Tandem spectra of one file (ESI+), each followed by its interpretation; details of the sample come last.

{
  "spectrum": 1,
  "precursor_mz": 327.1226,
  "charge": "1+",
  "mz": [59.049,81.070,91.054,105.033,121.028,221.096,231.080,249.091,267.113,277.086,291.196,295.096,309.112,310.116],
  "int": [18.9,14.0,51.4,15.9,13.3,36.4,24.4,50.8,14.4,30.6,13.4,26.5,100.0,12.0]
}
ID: Composition C19H19O5+; not identified further. Confidence 0.98. It comes off at 220 s.
Peak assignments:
  59.049 C3H7O+
  81.070 C6H9+
  91.054 C7H7+
  105.033 C7H5O+
  121.028 C7H5O2+
  221.096 C16H13O+
  231.080 C17H11O+ (loss of C2H8O4)
  249.091 C17H13O2+ (loss of C2H6O3)
  277.086 C18H13O3+ (loss of CH6O2)
  295.096 C18H15O4+ (loss of CH4O)
  309.112 C19H17O4+ (loss of H2O)

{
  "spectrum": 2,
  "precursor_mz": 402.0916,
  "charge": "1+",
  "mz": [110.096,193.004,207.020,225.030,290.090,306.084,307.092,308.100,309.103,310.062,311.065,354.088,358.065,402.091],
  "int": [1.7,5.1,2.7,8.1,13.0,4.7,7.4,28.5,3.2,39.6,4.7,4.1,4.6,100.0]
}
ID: Likely formula C17H21N3O3S2 ([M+Na]+, ion C17H21N3NaO3S2+). Class: Carboxylic acids and derivatives. Confidence 0.98. It comes off at 219 s.
Peak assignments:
  110.096 C7H12N+
  193.004 C6H6N2NaO2S+
  308.100 C15H15N3NaO3+ (loss of C2H6S2)
  310.062 C14H13N3NaO2S+ (loss of C3H8OS)
  354.088 C16H17N3NaO3S+ (loss of CH4S)
  358.065 C15H17N3NaO2S2+ (loss of C2H4O)
  402.091 precursor
Candidates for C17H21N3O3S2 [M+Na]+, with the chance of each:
  36% CSC1(Cc2c[nH]c3ccccc23)NC(=O)C(SC)(C(C)O)NC1=O
  16% CSC1(Cc2c[nH]c3ccccc23)N=C(O)C(CO)(SC)N(C)C1=O
  4% CSC1(CO)NC(=O)C(Cc2c[nH]c3ccccc23)(SC)N(C)C1=O
  44% none of these

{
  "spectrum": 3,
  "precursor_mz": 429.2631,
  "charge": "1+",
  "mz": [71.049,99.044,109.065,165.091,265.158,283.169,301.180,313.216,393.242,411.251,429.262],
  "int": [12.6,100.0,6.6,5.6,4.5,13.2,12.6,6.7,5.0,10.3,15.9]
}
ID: Composition C26H37O5+; not identified further. Confidence 1.00. It comes off at 226 s.
Peak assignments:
  71.049 C4H7O+
  99.044 C5H7O2+
  109.065 C7H9O+
  165.091 C10H13O2+
  265.158 C19H21O+
  283.169 C19H23O2+
  301.180 C19H25O3+
  313.216 C21H29O2+
  393.242 C26H33O3+ (loss of 2 H2O)
  411.251 C26H35O4+ (loss of H2O)
  429.262 precursor

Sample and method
Species: Alternaria
Mass spectrometer: Q Exactive
Material: fungal culture extract
Method: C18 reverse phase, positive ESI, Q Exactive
Extract: ethyl acetate
Time: 3 weeks
Dataset: Chemical and Genetic Fungal Diversity
